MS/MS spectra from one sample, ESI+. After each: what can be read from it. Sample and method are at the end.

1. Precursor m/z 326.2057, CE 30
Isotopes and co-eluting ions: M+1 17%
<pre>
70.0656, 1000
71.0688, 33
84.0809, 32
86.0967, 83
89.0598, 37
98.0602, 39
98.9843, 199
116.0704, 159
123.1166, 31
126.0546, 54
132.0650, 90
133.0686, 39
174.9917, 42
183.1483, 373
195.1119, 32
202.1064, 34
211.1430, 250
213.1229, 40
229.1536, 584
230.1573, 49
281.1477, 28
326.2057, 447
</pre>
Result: Likely formula C16H27N3O4 ([M+H]+, ion C16H28N3O4+). (p = 0.94). Eluted at 8.3 min.
Structure candidates for C16H27N3O4 [M+H]+, most likely first: Pro-Ile-Pro, CCC(C)C(NC(=O)C1CCCN1)C(=O)N1CCCC1C(=O)O, p=0.15; Ile-Pro-Pro, CCC(C)C(N)C(=O)N1CCCC1C(=O)N1CCCC1C(=O)O, p=0.08; Pro-Leu-Pro, CC(C)CC(NC(=O)C1CCCN1)C(=O)N1CCCC1C(=O)O, p=0.07; not listed, p=0.70
Peaks: m/z 70.0656 C4H8N+; m/z 86.0967 C5H12N+; m/z 116.0704 C5H10NO2+; m/z 126.0546 C6H8NO2+; m/z 132.0650 C5H10NO3+ (C11H18N2O lost); m/z 183.1483 C10H19N2O+ (C6H9NO3 lost); m/z 211.1430 C11H19N2O2+ (C5H9NO2 lost); m/z 213.1229 C10H17N2O3+ (C6H11NO lost); m/z 229.1536 C11H21N2O3+ (C5H7NO lost); m/z 326.2057 precursor

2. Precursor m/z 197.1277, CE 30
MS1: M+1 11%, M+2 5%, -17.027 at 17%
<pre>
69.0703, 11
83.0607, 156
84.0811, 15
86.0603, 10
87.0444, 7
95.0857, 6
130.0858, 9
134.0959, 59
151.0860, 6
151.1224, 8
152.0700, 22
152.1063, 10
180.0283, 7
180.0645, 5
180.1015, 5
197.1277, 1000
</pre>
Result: Tentative composition C10H17N2O2+. (p = 0.90). Eluted at 8.3 min.
Peaks: m/z 69.0703 C5H9+ (C5H8N2O2 lost); m/z 83.0607 C4H7N2+ (C6H10O2 lost); m/z 84.0811 C5H10N+ (C5H7NO2 lost); m/z 86.0603 C4H8NO+ (C6H9NO lost); m/z 87.0444 C4H7O2+ (C6H10N2 lost); m/z 130.0858 C6H12NO2+ (C4H5N lost); m/z 134.0959 C9H12N+ (CH5NO2 lost); m/z 151.1224 C9H15N2+ (CH2O2 lost); m/z 152.0700 C8H10NO2+ (C2H7N lost); m/z 152.1063 C9H14NO+ (CH3NO lost); m/z 197.1277 precursor

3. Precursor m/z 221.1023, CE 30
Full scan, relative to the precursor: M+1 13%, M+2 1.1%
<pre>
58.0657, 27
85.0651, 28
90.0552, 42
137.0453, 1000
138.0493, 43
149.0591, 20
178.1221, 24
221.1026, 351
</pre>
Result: Tentative composition C10H13N4O2+. (p = 0.83). Eluted at 8.3 min.
Structure candidates for C10H12N4O2 [M+H]+, most likely first: 7-(4-oxopentan-2-yl)-1H-purin-6-one, CC(=O)CC(C)n1cnc2nc[nH]c(=O)c21, p=0.08; 9-(4-oxopentan-2-yl)-1H-purin-6-one, CC(=O)CC(C)n1cnc2c(=O)[nH]cnc21, p=0.05; not listed, p=0.87
Peaks: m/z 90.0552 C3H8NO2+ (C7H5N3 lost); m/z 137.0453 C5H5N4O+ (C5H8O lost); m/z 221.1026 precursor

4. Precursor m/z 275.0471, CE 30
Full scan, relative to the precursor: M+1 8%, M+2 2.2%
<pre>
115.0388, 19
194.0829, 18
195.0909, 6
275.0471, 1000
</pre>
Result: Ensulizole, O=S(=O)(O)c1ccc2nc(-c3ccccc3)[nH]c2c1; C13H10N2O3S, [M+H]+. No standard was run. (p = 0.97). Eluted at 8.3 min.
Structure candidates for C13H10N2O3S [M+H]+, most likely first: Ensulizole, O=S(=O)(O)c1ccc2nc(-c3ccccc3)[nH]c2c1, p=0.97; not listed, p=0.03
Peaks: m/z 115.0388 C5H7O3+ (C8H4N2S lost); m/z 194.0829 C13H10N2+•; m/z 195.0909 C13H11N2+ (SO3 lost); m/z 275.0471 precursor

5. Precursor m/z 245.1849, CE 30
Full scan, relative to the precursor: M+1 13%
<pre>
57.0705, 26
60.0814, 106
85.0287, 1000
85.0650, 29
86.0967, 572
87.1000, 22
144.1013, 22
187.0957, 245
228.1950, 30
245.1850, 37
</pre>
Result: Ion formula C12H25N2O3+; adduct and structure open. (p = 0.99). Eluted at 8.3 min.
Peaks: m/z 60.0814 C3H10N+ (C9H15NO3 lost); m/z 85.0287 C4H5O2+ (C8H20N2O lost); m/z 86.0967 C5H12N+ (C7H13NO3 lost); m/z 245.1850 precursor

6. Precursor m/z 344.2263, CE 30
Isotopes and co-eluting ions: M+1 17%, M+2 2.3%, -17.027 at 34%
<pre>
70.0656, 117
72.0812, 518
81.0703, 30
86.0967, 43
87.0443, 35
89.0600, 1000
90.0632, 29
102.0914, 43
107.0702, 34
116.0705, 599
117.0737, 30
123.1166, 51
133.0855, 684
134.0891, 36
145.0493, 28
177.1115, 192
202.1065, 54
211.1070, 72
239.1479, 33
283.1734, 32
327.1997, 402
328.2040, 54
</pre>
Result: Ion formula C14H34NO8+; adduct and structure open. Likely class: Organooxygen compounds. (p = 1.00). Eluted at 8.3 min.
Peaks: m/z 89.0600 C4H9O2+; m/z 123.1166 C9H15+; m/z 133.0855 C6H13O3+; m/z 177.1115 C8H17O4+ (C6H17NO4 lost)

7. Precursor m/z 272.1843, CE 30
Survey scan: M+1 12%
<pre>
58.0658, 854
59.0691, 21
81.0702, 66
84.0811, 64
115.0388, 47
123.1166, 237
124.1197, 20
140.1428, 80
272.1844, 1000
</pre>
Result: Likely formula C14H25NO4 ([M+H]+, ion C14H26NO4+). Likely class: Fatty Acyls. (p = 0.98). Eluted at 8.3 min.
Structure candidates for C14H25NO4 [M+H]+, most likely first: COC(=O)CCC(=O)OC1CC(C)(C)NC(C)(C)C1, p=0.25; CC1(C)CC(OC(=O)CCCC(=O)O)CC(C)(C)N1, p=0.23; CC(CC(=O)OC1CC(C)(C)NC(C)(C)C1)C(=O)O, p=0.04; not listed, p=0.48
Peaks: m/z 58.0658 C3H8N+; m/z 81.0702 C6H9+ (C8H17NO4 lost); m/z 84.0811 C5H10N+ (C9H16O4 lost); m/z 115.0388 C5H7O3+ (C9H19NO lost); m/z 123.1166 C9H15+ (C5H11NO4 lost); m/z 140.1428 C9H18N+ (C5H8O4 lost); m/z 272.1844 precursor

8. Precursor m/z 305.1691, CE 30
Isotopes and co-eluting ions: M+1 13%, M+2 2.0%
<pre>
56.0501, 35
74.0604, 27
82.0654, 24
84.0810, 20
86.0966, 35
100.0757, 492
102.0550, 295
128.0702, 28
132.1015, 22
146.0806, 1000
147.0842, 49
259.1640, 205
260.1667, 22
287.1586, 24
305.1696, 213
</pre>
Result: Likely formula C13H24N2O6 ([M+H]+, ion C13H25N2O6+). Likely class: Carboxylic acids and derivatives. (p = 0.95). Eluted at 8.4 min.
Structure candidates for C13H24N2O6 [M+H]+, most likely first: CCC(C)C(NC(=O)C(NC(C)C(=O)O)C(C)O)C(=O)O (in silico), p=0.05; CCC(C)C(NC(=O)C(C)NC(C(=O)O)C(C)O)C(=O)O (in silico), p=0.05; not listed, p=0.90
Peaks: m/z 100.0757 C5H10NO+; m/z 102.0550 C4H8NO2+; m/z 146.0806 C6H12NO3+ (C7H13NO3 lost); m/z 259.1640 C12H23N2O4+ (CH2O2 lost); m/z 305.1696 precursor

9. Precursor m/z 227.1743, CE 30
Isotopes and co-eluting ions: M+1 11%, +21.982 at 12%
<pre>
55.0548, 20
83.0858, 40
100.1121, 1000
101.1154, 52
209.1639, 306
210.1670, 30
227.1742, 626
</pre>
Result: Ion formula C12H23N2O2+; adduct and structure open. (p = 1.00). Eluted at 8.4 min.
Peaks: m/z 83.0858 C6H11+ (C6H12N2O2 lost); m/z 100.1121 C6H14N+ (C6H9NO2 lost); m/z 209.1639 C12H21N2O+ (H2O lost); m/z 227.1742 precursor

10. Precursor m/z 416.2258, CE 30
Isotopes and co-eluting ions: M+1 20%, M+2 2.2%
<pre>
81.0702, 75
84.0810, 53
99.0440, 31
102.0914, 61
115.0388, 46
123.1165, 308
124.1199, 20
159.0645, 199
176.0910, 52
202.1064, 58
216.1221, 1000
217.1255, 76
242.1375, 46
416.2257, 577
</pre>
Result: Tentative composition C20H34NO8+. (p = 0.81). Eluted at 8.4 min.
Peaks: m/z 81.0702 C6H9+; m/z 84.0810 C5H10N+; m/z 102.0914 C5H12NO+; m/z 115.0388 C5H7O3+; m/z 123.1165 C9H15+; m/z 159.0645 C7H11O4+; m/z 176.0910 C7H14NO4+; m/z 202.1064 C9H16NO4+; m/z 216.1221 C10H18NO4+; m/z 242.1375 C12H20NO4+ (C8H14O4 lost); m/z 416.2257 precursor

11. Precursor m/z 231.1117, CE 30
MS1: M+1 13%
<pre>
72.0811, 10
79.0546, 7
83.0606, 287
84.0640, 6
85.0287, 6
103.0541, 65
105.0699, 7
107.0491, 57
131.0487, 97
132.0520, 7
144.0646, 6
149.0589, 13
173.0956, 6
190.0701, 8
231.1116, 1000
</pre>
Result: Likely formula C13H14N2O2 ([M+H]+, ion C13H15N2O2+). (p = 0.79). Eluted at 8.4 min.
Structure candidates for C13H14N2O2 [M+H]+, most likely first: 2-(4-methylimidazol-1-yl)-3-phenylpropanoic acid, Cc1cn(C(Cc2ccccc2)C(=O)O)cn1, p=0.41; 2-(5-methylimidazol-1-yl)-3-phenylpropanoic acid, Cc1cncn1C(Cc1ccccc1)C(=O)O, p=0.11; 2-(2-methylimidazol-1-yl)-3-phenylpropanoic acid, Cc1nccn1C(Cc1ccccc1)C(=O)O, p=0.07; not listed, p=0.41
Peaks: m/z 83.0606 C4H7N2+ (C9H8O2 lost); m/z 103.0541 C8H7+ (C5H8N2O2 lost); m/z 107.0491 C7H7O+ (C6H8N2O lost); m/z 131.0487 C9H7O+ (C4H8N2O lost); m/z 149.0589 C9H9O2+ (C4H6N2 lost); m/z 231.1116 precursor

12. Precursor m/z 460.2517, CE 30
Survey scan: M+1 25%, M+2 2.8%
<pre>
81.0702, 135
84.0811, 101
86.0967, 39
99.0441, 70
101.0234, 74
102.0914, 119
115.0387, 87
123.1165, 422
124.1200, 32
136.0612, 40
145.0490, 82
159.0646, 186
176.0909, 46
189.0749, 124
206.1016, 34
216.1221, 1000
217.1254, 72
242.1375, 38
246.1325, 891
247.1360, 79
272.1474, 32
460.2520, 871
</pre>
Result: Tentative composition C22H38NO9+. (p = 0.87). Eluted at 8.4 min.
Peaks: m/z 81.0702 C6H9+; m/z 84.0811 C5H10N+; m/z 99.0441 C5H7O2+; m/z 101.0234 C4H5O3+; m/z 102.0914 C5H12NO+; m/z 115.0387 C5H7O3+; m/z 123.1165 C9H15+; m/z 145.0490 C6H9O4+; m/z 159.0646 C7H11O4+; m/z 176.0909 C7H14NO4+; m/z 189.0749 C8H13O5+; m/z 216.1221 C10H18NO4+; m/z 246.1325 C11H20NO5+; m/z 460.2520 precursor

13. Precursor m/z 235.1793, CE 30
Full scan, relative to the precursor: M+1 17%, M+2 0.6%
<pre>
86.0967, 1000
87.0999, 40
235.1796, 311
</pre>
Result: Likely formula C14H22N2O ([M+H]+, ion C14H23N2O+). (p = 0.99). Eluted at 8.5 min.
Peaks: m/z 86.0967 C5H12N+ (C9H11NO lost); m/z 235.1796 precursor

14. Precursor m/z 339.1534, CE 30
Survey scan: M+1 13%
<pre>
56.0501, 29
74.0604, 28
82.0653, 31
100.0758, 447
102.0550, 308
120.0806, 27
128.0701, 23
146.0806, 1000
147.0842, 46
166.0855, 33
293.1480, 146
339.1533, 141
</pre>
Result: Likely formula C16H22N2O6 ([M+H]+, ion C16H23N2O6+). Likely class: Carboxylic acids and derivatives. (p = 1.00). Eluted at 8.5 min.
Peaks: m/z 100.0758 C5H10NO+; m/z 102.0550 C4H8NO2+; m/z 146.0806 C6H12NO3+ (C10H11NO3 lost); m/z 339.1533 precursor

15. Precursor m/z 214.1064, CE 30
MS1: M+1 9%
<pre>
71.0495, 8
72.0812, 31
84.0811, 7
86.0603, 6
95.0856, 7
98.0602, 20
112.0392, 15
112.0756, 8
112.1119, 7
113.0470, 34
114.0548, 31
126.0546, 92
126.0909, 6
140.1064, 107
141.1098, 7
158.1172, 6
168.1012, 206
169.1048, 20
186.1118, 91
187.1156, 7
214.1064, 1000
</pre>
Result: Likely formula C10H15NO4 ([M+H]+, ion C10H16NO4+). Likely class: Carboxylic acids and derivatives. (p = 0.89). Eluted at 8.5 min.
Structure candidates for C10H15NO4 [M+H]+, most likely first: Cc1cc(O)n(C(C(=O)O)C(C)C)c1O (in silico), p=0.05; 2-(2,3-dihydrofuran-4-carbonylamino)-3-methylbutanoic acid, CC(C)C(NC(=O)C1=COCC1)C(=O)O, p=0.05; not listed, p=0.90
Peaks: m/z 72.0812 C4H10N+ (C6H6O4 lost); m/z 98.0602 C5H8NO+ (C5H8O3 lost); m/z 112.0392 C5H6NO2+ (C5H10O2 lost); m/z 114.0548 C5H8NO2+ (C5H8O2 lost); m/z 126.0546 C6H8NO2+ (C4H8O2 lost); m/z 140.1064 C8H14NO+ (C2H2O3 lost); m/z 168.1012 C9H14NO2+ (CH2O2 lost); m/z 186.1118 C9H16NO3+ (CO lost); m/z 214.1064 precursor

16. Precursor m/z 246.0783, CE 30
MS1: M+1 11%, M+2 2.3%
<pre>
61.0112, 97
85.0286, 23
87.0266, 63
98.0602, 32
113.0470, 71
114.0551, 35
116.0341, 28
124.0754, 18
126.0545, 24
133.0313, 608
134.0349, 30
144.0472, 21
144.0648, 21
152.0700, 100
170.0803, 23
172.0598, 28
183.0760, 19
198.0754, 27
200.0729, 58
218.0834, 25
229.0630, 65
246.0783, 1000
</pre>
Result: Ion formula C10H16NO4S+; adduct and structure open. Likely class: Carboxylic acids and derivatives. (p = 0.98). Eluted at 8.6 min.
Peaks: m/z 61.0112 C2H5S+ (C8H11NO4 lost); m/z 87.0266 C4H7S+ (C6H9NO4 lost); m/z 98.0602 C5H8NO+ (C5H8O3S lost); m/z 114.0551 C5H8NO2+ (C5H8O2S lost); m/z 116.0341 C4H6NO3+ (C6H10OS lost); m/z 133.0313 C5H9O2S+ (C5H7NO2 lost); m/z 152.0700 C8H10NO2+ (C2H6O2S lost); m/z 172.0598 C7H10NO4+ (C3H6S lost); m/z 198.0754 C9H12NO4+ (CH4S lost); m/z 200.0729 C9H14NO2S+ (CH2O2 lost); m/z 218.0834 C9H16NO3S+ (CO lost); m/z 246.0783 precursor

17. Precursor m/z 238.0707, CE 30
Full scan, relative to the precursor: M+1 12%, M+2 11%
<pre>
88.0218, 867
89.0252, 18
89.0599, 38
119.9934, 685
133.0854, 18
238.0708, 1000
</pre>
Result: Tentative composition C12H16NS2+. (p = 0.66). Eluted at 8.6 min.
Structure candidates for C12H17NOS2 [M+H-H2O]+, most likely first: CC(SC(=S)N(C)C)C(O)c1ccccc1 (in silico), p=0.07; CN(C)C(=S)SCC(C)(O)c1ccccc1 (in silico), p=0.04; not listed, p=0.89
Peaks: m/z 88.0218 C3H6NS+ (C9H10S lost); m/z 119.9934 C3H6NS2+ (C9H10 lost); m/z 238.0708 precursor

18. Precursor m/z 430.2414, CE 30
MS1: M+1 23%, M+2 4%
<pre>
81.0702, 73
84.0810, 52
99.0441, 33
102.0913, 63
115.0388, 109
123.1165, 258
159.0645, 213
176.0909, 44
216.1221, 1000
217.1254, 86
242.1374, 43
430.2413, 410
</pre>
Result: Ion formula C21H36NO8+; adduct and structure open. Likely class: Carboxylic acids and derivatives. (p = 0.99). Eluted at 8.8 min.
Peaks: m/z 81.0702 C6H9+; m/z 84.0810 C5H10N+; m/z 102.0913 C5H12NO+; m/z 115.0388 C5H7O3+; m/z 123.1165 C9H15+; m/z 159.0645 C7H11O4+; m/z 176.0909 C7H14NO4+; m/z 216.1221 C10H18NO4+; m/z 242.1374 C12H20NO4+ (C9H16O4 lost); m/z 430.2413 precursor

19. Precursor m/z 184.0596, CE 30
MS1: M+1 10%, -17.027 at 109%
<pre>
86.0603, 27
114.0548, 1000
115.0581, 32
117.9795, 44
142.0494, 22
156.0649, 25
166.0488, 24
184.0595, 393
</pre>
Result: Ion formula C8H10NO4+; adduct and structure open. (p = 0.98). Eluted at 8.8 min.
Peaks: m/z 114.0548 C5H8NO2+ (C3H2O2 lost); m/z 184.0595 precursor

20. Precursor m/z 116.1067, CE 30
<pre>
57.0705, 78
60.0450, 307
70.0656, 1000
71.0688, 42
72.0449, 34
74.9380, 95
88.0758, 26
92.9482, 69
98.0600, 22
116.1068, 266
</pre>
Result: Ion formula C6H14NO+; adduct and structure open. (p = 0.99). Eluted at 8.9 min.
Peaks: m/z 57.0705 C4H9+ (C2H5NO lost); m/z 60.0450 C2H6NO+ (C4H8 lost); m/z 70.0656 C4H8N+ (C2H6O lost); m/z 116.1068 precursor

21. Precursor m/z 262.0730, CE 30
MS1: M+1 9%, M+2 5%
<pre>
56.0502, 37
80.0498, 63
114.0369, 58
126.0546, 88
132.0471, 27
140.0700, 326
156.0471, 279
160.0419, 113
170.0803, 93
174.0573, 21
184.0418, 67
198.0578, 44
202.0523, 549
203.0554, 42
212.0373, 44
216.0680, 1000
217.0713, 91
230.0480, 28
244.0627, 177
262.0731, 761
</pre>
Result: Likely formula C10H15NO5S ([M+H]+, ion C10H16NO5S+). Likely class: Carboxylic acids and derivatives. (p = 0.71). Eluted at 9.1 min.
Peaks: m/z 80.0498 C5H6N+ (C5H10O5S lost); m/z 114.0369 C5H8NS+ (C5H8O5 lost); m/z 126.0546 C6H8NO2+ (C4H8O3S lost); m/z 140.0700 C7H10NO2+ (C3H6O3S lost); m/z 156.0471 C7H10NOS+ (C3H6O4 lost); m/z 160.0419 C6H10NO2S+ (C4H6O3 lost); m/z 170.0803 C8H12NO3+ (C2H4O2S lost); m/z 184.0418 C8H10NO2S+ (C2H6O3 lost); m/z 198.0578 C9H12NO2S+ (CH2O2 + H2O lost); m/z 202.0523 C8H12NO3S+ (C2H4O2 lost); m/z 212.0373 C9H10NO3S+ (CH6O2 lost); m/z 216.0680 C9H14NO3S+ (CH2O2 lost); m/z 244.0627 C10H14NO4S+ (H2O lost); m/z 262.0731 precursor

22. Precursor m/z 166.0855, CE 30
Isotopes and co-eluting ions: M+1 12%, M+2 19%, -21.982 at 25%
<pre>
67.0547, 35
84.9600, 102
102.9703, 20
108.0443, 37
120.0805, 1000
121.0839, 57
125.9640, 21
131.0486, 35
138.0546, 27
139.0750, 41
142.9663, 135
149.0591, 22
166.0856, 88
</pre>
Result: Ion formula C9H12NO2+; adduct and structure open. Likely class: Carboxylic acids and derivatives. (p = 1.00). Eluted at 9.1 min.
Peaks: m/z 120.0805 C8H10N+ (CH2O2 lost); m/z 139.0750 C8H11O2+ (HCN lost); m/z 166.0856 precursor

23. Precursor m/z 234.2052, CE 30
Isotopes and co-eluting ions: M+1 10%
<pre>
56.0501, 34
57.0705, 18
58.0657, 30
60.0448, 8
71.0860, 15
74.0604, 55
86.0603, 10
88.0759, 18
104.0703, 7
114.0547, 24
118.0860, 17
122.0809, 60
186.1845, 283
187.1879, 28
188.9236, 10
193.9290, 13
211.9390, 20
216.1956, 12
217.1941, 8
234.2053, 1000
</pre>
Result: Ion formula C12H28NO3+; adduct and structure open. Likely class: Organonitrogen compounds. (p = 0.99). Eluted at 9.1 min.
Peaks: m/z 56.0501 C3H6N+ (C9H22O3 lost); m/z 57.0705 C4H9+ (C8H19NO3 lost); m/z 58.0657 C3H8N+ (C9H20O3 lost); m/z 71.0860 C5H11+ (C7H17NO3 lost); m/z 74.0604 C3H8NO+ (C9H20O2 lost); m/z 88.0759 C4H10NO+ (C8H18O2 lost); m/z 118.0860 C5H12NO2+ (C7H16O lost); m/z 122.0809 C4H12NO3+ (C8H16 lost); m/z 186.1845 C11H24NO+ (CH4O2 lost); m/z 216.1956 C12H26NO2+ (H2O lost); m/z 234.2053 precursor

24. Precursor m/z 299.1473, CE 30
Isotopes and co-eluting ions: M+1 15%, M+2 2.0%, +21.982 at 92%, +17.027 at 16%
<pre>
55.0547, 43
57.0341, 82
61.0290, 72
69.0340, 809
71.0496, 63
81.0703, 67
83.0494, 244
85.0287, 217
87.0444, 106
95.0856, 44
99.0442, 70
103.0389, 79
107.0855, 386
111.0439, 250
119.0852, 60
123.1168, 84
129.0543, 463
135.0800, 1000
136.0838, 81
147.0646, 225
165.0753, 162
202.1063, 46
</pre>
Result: Likely formula C15H22O6 ([M+H]+, ion C15H23O6+). (p = 0.98). Eluted at 9.2 min.
Structure candidates for C15H22O6 [M+H]+, most likely first: Cc1ccc(C2OCC(O)C(C(O)C(O)CO)O2)cc1C, p=0.14; Cc1ccc(C2OC(CO)C(O)C(C(O)CO)O2)cc1C, p=0.11; Cc1ccc(C2OCC(O)C(C(O)C(O)CO)O2)c(C)c1, p=0.05; not listed, p=0.70
Peaks: m/z 55.0547 C4H7+; m/z 57.0341 C3H5O+; m/z 61.0290 C2H5O2+; m/z 69.0340 C4H5O+; m/z 71.0496 C4H7O+; m/z 81.0703 C6H9+; m/z 83.0494 C5H7O+; m/z 85.0287 C4H5O2+; m/z 87.0444 C4H7O2+; m/z 95.0856 C7H11+; m/z 99.0442 C5H7O2+; m/z 103.0389 C4H7O3+ (C11H16O3 lost); m/z 107.0855 C8H11+ (C7H12O6 lost); m/z 111.0439 C6H7O2+ (C9H16O4 lost); m/z 119.0852 C9H11+ (C6H12O6 lost); m/z 123.1168 C9H15+ (C6H8O6 lost); m/z 129.0543 C6H9O3+ (C9H14O3 lost); m/z 135.0800 C9H11O+ (C6H12O5 lost); m/z 147.0646 C6H11O4+ (C9H12O2 lost); m/z 165.0753 C6H13O5+ (C9H10O lost)

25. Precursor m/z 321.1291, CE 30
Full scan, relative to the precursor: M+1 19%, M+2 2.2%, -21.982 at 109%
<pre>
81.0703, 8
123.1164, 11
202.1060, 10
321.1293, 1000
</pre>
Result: Likely formula C15H22O6 ([M+Na]+, ion C15H22NaO6+). Another ion of the same compound would help confirm this. (p = 0.92). Eluted at 9.2 min.
Peaks: m/z 81.0703 C6H9+; m/z 123.1164 C9H15+ (C6H7NaO6 lost); m/z 321.1293 precursor

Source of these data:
Organism: Homo sapiens
Run details: treatment: nicotinamide 10 mM for 6 h, then pyruvate deprivation; time: 72 h pyruvate deprivation; material: colorectal cancer cells; method: positive mode, HSS T3 reversed phase; strain: RKO; chromatography: Reversed phase; ACQUITY UPLC HSS T3 (100 x 2.1mm,1.8um)
Project: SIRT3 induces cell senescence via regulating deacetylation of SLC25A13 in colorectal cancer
